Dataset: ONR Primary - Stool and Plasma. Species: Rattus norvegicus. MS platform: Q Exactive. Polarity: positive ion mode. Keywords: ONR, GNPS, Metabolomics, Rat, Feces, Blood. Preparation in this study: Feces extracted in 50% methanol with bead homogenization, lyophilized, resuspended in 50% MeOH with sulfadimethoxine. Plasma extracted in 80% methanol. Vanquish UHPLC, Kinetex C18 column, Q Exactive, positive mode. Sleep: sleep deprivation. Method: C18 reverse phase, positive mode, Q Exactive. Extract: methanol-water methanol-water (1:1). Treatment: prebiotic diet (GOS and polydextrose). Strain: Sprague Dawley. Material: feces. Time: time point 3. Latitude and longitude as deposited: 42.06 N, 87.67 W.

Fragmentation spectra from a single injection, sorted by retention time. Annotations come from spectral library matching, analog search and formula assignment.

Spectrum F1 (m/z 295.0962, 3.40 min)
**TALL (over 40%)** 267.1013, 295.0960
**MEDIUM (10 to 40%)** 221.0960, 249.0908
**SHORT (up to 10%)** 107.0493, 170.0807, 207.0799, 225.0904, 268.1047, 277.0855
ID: The ion is C18H15O4+. (p = 1.00).
Peak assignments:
  295.0960: precursor
  277.0855: C18H13O3+ (H2O lost)
  267.1013: C17H15O3+ (CO lost)
  249.0908: C17H13O2+ (CH2O2 lost)
  225.0904: C15H13O2+ (C3H2O2 lost)
  221.0960: C16H13O+ (C2H2O3 lost)
  207.0799: C15H11O+ (C3H4O3 lost)
  107.0493: C7H7O+

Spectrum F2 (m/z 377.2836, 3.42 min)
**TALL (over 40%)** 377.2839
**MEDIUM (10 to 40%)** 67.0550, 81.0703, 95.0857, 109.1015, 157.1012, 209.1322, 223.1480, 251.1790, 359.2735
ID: Precursor ion composition C27H37O+; no structure assigned.
Peak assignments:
  377.2839: precursor
  359.2735: C27H35+ (H2O lost)
  251.1790: C19H23+
  223.1480: C17H19+
  209.1322: C16H17+
  157.1012: C12H13+
  109.1015: C8H13+
  95.0857: C7H11+
  81.0703: C6H9+
  67.0550: C5H7+

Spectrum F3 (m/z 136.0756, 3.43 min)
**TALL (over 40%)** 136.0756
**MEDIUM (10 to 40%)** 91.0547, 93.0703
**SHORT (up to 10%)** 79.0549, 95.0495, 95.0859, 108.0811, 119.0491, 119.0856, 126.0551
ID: The ion is C8H10NO+. (p = 1.00).
Peak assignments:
  136.0756: precursor
  119.0491: C8H7O+ (NH3 lost)
  108.0811: C7H10N+ (CO lost)
  95.0495: C6H7O+ (C2H3N lost)
  93.0703: C7H9+ (HNCO lost)
  91.0547: C7H7+ (CH3NO lost)
  79.0549: C6H7+ (C2H3NO lost)

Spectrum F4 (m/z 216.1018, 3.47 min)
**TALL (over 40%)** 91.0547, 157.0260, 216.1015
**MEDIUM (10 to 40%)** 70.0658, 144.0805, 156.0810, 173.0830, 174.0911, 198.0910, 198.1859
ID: The ion is C13H14NO2+. (p = 0.99).
Peak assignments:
  216.1015: precursor
  198.0910: C13H12NO+ (H2O lost)
  174.0911: C11H12NO+ (C2H2O lost)
  173.0830: C11H11NO+•
  156.0810: C11H10N+ (C2H4O2 lost)
  144.0805: C10H10N+ (C3H4O2 lost)
  91.0547: C7H7+
  70.0658: C4H8N+

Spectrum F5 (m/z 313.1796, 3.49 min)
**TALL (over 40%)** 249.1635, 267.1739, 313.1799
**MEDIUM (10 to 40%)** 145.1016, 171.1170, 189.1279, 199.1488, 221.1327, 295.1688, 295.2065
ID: The ion is C20H25O3+. (p = 1.00).
Peak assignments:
  313.1799: precursor
  295.1688: C20H23O2+ (H2O lost)
  267.1739: C19H23O+ (CH2O2 lost)
  249.1635: C19H21+ (CH2O2 + H2O lost)
  221.1327: C17H17+ (C3H8O3 lost)
  199.1488: C15H19+
  189.1279: C13H17O+
  171.1170: C13H15+
  145.1016: C11H13+

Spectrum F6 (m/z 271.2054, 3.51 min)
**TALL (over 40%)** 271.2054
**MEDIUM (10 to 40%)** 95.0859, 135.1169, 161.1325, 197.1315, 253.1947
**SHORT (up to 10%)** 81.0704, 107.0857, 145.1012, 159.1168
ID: The ion is C19H27O+. Class: Steroids and steroid derivatives. (p = 1.00).
Peak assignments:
  271.2054: precursor
  253.1947: C19H25+ (H2O lost)
  161.1325: C12H17+
  159.1168: C12H15+
  145.1012: C11H13+
  135.1169: C10H15+
  107.0857: C8H11+
  95.0859: C7H11+
  81.0704: C6H9+

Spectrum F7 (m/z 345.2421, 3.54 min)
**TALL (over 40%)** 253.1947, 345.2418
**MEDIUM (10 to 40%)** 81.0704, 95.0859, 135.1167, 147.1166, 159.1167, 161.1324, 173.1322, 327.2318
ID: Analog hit: Deoxycholic acid | CC(CCC(=O)O)C1CCC2C3CCC4CC(O)CCC4(C)C3CC(O)C12C | [M+H-H2O]+ | delta -30.0470 | -C2H6. Ion formula C22H33O3+. The scaffold is a hypothesis.
Peak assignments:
  345.2418: precursor
  327.2318: C22H31O2+ (H2O lost)
  173.1322: C13H17+
  161.1324: C12H17+
  159.1167: C12H15+
  147.1166: C11H15+
  135.1167: C10H15+
  95.0859: C7H11+
  81.0704: C6H9+

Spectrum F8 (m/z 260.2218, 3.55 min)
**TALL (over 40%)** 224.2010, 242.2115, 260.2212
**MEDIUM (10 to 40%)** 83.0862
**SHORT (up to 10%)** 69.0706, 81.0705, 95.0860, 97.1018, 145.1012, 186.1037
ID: Ion C14H30NO3+, likely [M+H]+ of C14H29NO3; structure open. Class: Fatty Acyls. (p = 0.97).
Peak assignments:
  260.2212: precursor
  242.2115: C14H28NO2+ (H2O lost)
  224.2010: C14H26NO+ (2 H2O lost)
  97.1018: C7H13+
  95.0860: C7H11+
  83.0862: C6H11+
  81.0705: C6H9+
  69.0706: C5H9+

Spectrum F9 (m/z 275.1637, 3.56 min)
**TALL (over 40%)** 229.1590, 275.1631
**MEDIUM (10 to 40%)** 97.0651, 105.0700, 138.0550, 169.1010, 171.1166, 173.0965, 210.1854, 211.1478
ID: The ion is C17H23O3+. (p = 0.97).
Peak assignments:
  275.1631: precursor
  229.1590: C16H21O+ (CH2O2 lost)
  211.1478: C16H19+ (CH2O2 + H2O lost)
  173.0965: C12H13O+
  171.1166: C13H15+
  169.1010: C13H13+
  105.0700: C8H9+
  97.0651: C6H9O+
Possible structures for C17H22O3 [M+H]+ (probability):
  CC12CCC3C4COC(=O)C=C4CCC3C1CCC2=O: 0.06
  C=C1C(=O)OC2C1CCC(C(C)=O)=CCCC1(C)CC21: 0.04
  other: 0.90

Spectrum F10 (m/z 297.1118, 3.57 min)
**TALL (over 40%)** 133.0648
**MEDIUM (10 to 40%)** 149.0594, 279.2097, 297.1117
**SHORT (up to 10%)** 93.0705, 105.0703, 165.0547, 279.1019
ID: The ion is C18H17O4+. (p = 1.00).
Peak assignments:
  297.1117: precursor
  279.1019: C18H15O3+ (H2O lost)
  165.0547: C9H9O3+
  149.0594: C9H9O2+
  133.0648: C9H9O+
  105.0703: C8H9+
  93.0705: C7H9+

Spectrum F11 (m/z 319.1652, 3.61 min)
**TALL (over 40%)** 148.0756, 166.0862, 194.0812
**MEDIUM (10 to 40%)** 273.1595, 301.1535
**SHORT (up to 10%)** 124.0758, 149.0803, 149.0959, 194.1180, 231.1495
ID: Ion C17H23N2O4+, likely [M+H]+ of C17H22N2O4; structure open. (p = 0.85).
Peak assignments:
  273.1595: C16H21N2O2+ (CH2O2 lost)
  231.1495: C14H19N2O+ (C3H4O3 lost)
  194.1180: C11H16NO2+
  194.0812: C10H12NO3+
  166.0862: C9H12NO2+
  149.0959: C10H13O+
  148.0756: C9H10NO+
  124.0758: C7H10NO+

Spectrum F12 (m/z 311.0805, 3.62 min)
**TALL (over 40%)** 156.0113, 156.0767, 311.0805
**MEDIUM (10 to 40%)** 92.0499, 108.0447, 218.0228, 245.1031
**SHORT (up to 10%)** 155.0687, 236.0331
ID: [M+H]+, C12H14N4O4S, COc1cc(NS(=O)(=O)c2ccc(N)cc2)nc(OC)n1, Sulfadimethoxine [level 2] Could also be Sulfadoxine (COc1ncnc(NS(=O)(=O)c2ccc(N)cc2)c1OC). Compound class: Benzene and substituted derivatives.
Peak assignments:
  311.0805: precursor
  245.1031: C12H13N4O2+ (H2O2S lost)
  218.0228: C6H8N3O4S+ (C6H7N lost)
  156.0767: C6H10N3O2+
  156.0113: C6H6NO2S+
  108.0447: C6H6NO+
  92.0499: C6H6N+

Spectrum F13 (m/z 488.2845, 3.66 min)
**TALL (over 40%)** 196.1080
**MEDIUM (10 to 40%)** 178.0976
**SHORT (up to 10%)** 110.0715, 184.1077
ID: Unknown.

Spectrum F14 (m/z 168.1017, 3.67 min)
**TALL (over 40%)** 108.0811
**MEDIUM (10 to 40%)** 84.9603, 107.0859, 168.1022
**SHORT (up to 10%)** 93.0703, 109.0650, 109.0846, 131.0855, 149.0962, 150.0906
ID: Ion C9H14NO2+, likely [M+H]+ of C9H13NO2; structure open. (p = 0.94).
Peak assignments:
  168.1022: precursor
  150.0906: C9H12NO+ (H2O lost)
  109.0650: C7H9O+ (C2H5NO lost)
  108.0811: C7H10N+ (C2H4O2 lost)
  107.0859: C8H11+ (CH3NO2 lost)
  93.0703: C7H9+ (C2H5NO2 lost)

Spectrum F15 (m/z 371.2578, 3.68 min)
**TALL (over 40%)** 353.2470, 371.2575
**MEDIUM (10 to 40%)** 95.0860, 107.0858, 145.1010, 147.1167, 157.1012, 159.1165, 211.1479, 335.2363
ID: The ion is C24H35O3+. Class: Steroids and steroid derivatives. (p = 1.00).
Peak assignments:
  371.2575: precursor
  353.2470: C24H33O2+ (H2O lost)
  335.2363: C24H31O+ (2 H2O lost)
  211.1479: C16H19+
  159.1165: C12H15+
  157.1012: C12H13+
  147.1167: C11H15+
  145.1010: C11H13+
  107.0858: C8H11+
  95.0860: C7H11+

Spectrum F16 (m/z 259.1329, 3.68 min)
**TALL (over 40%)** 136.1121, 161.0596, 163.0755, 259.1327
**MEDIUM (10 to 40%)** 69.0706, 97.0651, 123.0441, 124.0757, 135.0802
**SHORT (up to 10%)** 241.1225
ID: The ion is C16H19O3+. (p = 1.00).
Peak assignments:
  259.1327: precursor
  241.1225: C16H17O2+ (H2O lost)
  163.0755: C10H11O2+ (C6H8O lost)
  161.0596: C10H9O2+ (C6H10O lost)
  135.0802: C9H11O+
  123.0441: C7H7O2+
  97.0651: C6H9O+
  69.0706: C5H9+

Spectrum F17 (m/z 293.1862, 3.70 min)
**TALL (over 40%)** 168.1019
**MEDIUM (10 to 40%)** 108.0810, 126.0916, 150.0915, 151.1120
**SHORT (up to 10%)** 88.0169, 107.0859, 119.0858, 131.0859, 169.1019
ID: The ion is C16H25N2O3+. (p = 0.98).
Peak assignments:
  169.1019: C13H13+
  168.1019: C9H14NO2+
  151.1120: C10H15O+
  150.0915: C9H12NO+
  131.0859: C10H11+
  126.0916: C7H12NO+
  119.0858: C9H11+
  108.0810: C7H10N+
  107.0859: C8H11+

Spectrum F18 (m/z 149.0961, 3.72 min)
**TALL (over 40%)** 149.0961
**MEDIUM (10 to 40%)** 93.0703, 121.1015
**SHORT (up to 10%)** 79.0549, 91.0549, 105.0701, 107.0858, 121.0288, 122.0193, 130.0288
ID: The ion is C10H13O+. (p = 1.00).
Peak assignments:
  149.0961: precursor
  121.1015: C9H13+ (CO lost)
  107.0858: C8H11+ (C2H2O lost)
  105.0701: C8H9+ (C2H4O lost)
  93.0703: C7H9+ (C3H4O lost)
  91.0549: C7H7+ (C3H6O lost)
  79.0549: C6H7+ (C4H6O lost)
Possible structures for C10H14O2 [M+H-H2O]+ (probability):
  Perillic acid, C=C(C)C1CC=C(C(=O)O)CC1: 0.21
  suspensolide, CC1=CCOC(=O)CC=CCC1: 0.04
  other: 0.75

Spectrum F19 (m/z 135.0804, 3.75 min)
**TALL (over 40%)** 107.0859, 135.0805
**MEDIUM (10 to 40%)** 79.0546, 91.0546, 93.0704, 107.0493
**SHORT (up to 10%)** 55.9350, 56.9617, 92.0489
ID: The ion is C9H11O+. (p = 1.00).
Peak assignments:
  135.0805: precursor
  107.0859: C8H11+ (CO lost)
  107.0493: C7H7O+ (C2H4 lost)
  93.0704: C7H9+ (C2H2O lost)
  91.0546: C7H7+ (C2H4O lost)
  79.0546: C6H7+ (C3H4O lost)

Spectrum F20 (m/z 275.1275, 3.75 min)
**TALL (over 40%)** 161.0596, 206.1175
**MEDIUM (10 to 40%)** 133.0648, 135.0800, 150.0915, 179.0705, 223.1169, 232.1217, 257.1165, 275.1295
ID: The ion is C16H19O4+. (p = 0.96).
Peak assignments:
  275.1295: precursor
  179.0705: C10H11O3+ (C6H8O lost)
  161.0596: C10H9O2+
  135.0800: C9H11O+
  133.0648: C9H9O+

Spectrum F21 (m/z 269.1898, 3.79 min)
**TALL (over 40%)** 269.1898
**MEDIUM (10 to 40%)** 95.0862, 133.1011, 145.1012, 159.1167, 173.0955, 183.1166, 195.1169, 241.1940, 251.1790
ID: The ion is C19H25O+. (p = 1.00).
Peak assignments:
  269.1898: precursor
  251.1790: C19H23+ (H2O lost)
  195.1169: C15H15+ (C4H10O lost)
  183.1166: C14H15+ (C5H10O lost)
  173.0955: C12H13O+ (C7H12 lost)
  159.1167: C12H15+
  145.1012: C11H13+
  133.1011: C10H13+
  95.0862: C7H11+

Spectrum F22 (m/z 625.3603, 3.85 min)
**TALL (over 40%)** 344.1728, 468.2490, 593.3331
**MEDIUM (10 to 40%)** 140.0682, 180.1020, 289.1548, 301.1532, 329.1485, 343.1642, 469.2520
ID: Ion C34H49N4O7+, likely [M+H]+ of C34H48N4O7; structure open. (p = 0.97).
Peak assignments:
  593.3331: C33H45N4O6+ (CH4O lost)
  468.2490: C26H34N3O5+
  344.1728: C19H24N2O4+•
  343.1642: C16H25NO7+•
  329.1485: C15H23NO7+•
  301.1532: C14H23NO6+•
  289.1548: C16H21N2O3+
  180.1020: C10H14NO2+

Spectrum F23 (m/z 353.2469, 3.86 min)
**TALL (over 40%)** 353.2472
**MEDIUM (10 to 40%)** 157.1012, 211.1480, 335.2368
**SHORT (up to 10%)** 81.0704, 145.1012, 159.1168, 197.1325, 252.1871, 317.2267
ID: The ion is C24H33O2+. (p = 0.99).
Peak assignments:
  353.2472: precursor
  335.2368: C24H31O+ (H2O lost)
  317.2267: C24H29+ (2 H2O lost)
  252.1871: C19H24+•
  211.1480: C16H19+
  197.1325: C15H17+
  159.1168: C12H15+
  157.1012: C12H13+
  145.1012: C11H13+
  81.0704: C6H9+

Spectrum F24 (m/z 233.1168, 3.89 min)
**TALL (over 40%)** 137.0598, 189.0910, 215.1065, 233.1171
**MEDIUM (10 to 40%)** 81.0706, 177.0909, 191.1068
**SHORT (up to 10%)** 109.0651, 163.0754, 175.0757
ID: The ion is C14H17O3+. (p = 1.00).
Peak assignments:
  233.1171: precursor
  215.1065: C14H15O2+ (H2O lost)
  191.1068: C12H15O2+ (C2H2O lost)
  189.0910: C12H13O2+ (C2H4O lost)
  177.0909: C11H13O2+ (C3H4O lost)
  175.0757: C11H11O2+ (C3H6O lost)
  163.0754: C10H11O2+ (C4H6O lost)
  137.0598: C8H9O2+ (C6H8O lost)
  109.0651: C7H9O+
  81.0706: C6H9+

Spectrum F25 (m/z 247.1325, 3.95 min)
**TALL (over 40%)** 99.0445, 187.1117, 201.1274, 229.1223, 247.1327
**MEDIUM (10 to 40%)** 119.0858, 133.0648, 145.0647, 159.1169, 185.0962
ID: The ion is C15H19O3+. (p = 1.00).
Peak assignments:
  247.1327: precursor
  229.1223: C15H17O2+ (H2O lost)
  201.1274: C14H17O+ (CH2O2 lost)
  187.1117: C13H15O+ (C2H4O2 lost)
  185.0962: C13H13O+ (C2H6O2 lost)
  159.1169: C12H15+ (C3H4O3 lost)
  145.0647: C10H9O+
  133.0648: C9H9O+
  119.0858: C9H11+
  99.0445: C5H7O2+

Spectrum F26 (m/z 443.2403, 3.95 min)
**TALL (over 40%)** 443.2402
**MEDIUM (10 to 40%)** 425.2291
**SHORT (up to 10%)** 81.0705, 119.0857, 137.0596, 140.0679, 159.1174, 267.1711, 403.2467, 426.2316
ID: Ion C24H36NaO6+, likely [M+Na]+ of C24H36O6; structure open. (p = 0.91).
Peak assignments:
  443.2402: precursor
  425.2291: C24H34NaO5+ (H2O lost)
  159.1174: C12H15+
  137.0596: C8H9O2+
  119.0857: C9H11+
  81.0705: C6H9+

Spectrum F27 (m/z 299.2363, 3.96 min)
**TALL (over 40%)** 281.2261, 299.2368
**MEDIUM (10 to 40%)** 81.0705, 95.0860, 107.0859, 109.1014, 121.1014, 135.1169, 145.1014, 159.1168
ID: The ion is C21H31O+. (p = 1.00).
Peak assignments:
  299.2368: precursor
  281.2261: C21H29+ (H2O lost)
  159.1168: C12H15+
  145.1014: C11H13+
  135.1169: C10H15+
  121.1014: C9H13+
  109.1014: C8H13+
  107.0859: C8H11+
  95.0860: C7H11+
  81.0705: C6H9+
Possible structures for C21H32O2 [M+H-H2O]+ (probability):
  5beta-pregnan-3,20-dione, CC(=O)C1CCC2C3CCC4CC(=O)CCC4(C)C3CCC12C: 0.24
  C=C1CCC2C3CCC4CC(C)(O)CCC4(C=O)C3CCC12C: 0.04
  other: 0.72

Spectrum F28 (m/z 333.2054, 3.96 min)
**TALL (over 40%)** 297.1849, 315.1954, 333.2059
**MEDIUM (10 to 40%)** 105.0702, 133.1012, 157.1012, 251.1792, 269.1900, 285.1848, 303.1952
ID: The ion is C20H29O4+. (p = 1.00).
Peak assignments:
  333.2059: precursor
  315.1954: C20H27O3+ (H2O lost)
  303.1952: C19H27O3+ (CH2O lost)
  297.1849: C20H25O2+ (2 H2O lost)
  285.1848: C19H25O2+ (CH4O2 lost)
  269.1900: C19H25O+ (CH2O2 + H2O lost)
  251.1792: C19H23+ (CH6O4 lost)
  157.1012: C12H13+
  133.1012: C10H13+
  105.0702: C8H9+

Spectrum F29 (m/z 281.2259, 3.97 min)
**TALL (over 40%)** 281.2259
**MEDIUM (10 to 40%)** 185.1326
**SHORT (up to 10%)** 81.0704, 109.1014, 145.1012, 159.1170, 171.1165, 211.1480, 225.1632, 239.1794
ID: The ion is C21H29+. (p = 1.00).
Peak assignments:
  281.2259: precursor
  239.1794: C18H23+ (C3H6 lost)
  225.1632: C17H21+ (C4H8 lost)
  211.1480: C16H19+ (C5H10 lost)
  185.1326: C14H17+ (C7H12 lost)
  171.1165: C13H15+
  159.1170: C12H15+
  145.1012: C11H13+
  109.1014: C8H13+
  81.0704: C6H9+

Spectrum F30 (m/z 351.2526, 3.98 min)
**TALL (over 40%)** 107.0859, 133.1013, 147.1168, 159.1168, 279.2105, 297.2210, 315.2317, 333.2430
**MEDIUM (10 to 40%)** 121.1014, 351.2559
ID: Ion C21H35O4+, likely [M+H]+ of C21H34O4; structure open. Class: Steroids and steroid derivatives. (p = 0.95).
Peak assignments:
  351.2559: precursor
  333.2430: C21H33O3+ (H2O lost)
  315.2317: C21H31O2+ (2 H2O lost)
  297.2210: C21H29O+ (3 H2O lost)
  279.2105: C21H27+ (H8O4 lost)
  159.1168: C12H15+
  147.1168: C11H15+
  133.1013: C10H13+
  121.1014: C9H13+
  107.0859: C8H11+
Possible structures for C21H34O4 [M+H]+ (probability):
  3alpha,20alpha,21-Trihydroxy-5beta-pregnane-11-one, CC12CC(=O)C3C(CCC4CC(O)CCC43C)C1CCC2C(O)CO: 0.30
  Pregnanetriolone, CC(O)C1(O)CCC2C3CCC4CC(O)CCC4(C)C3C(=O)CC21C: 0.07
  other: 0.63
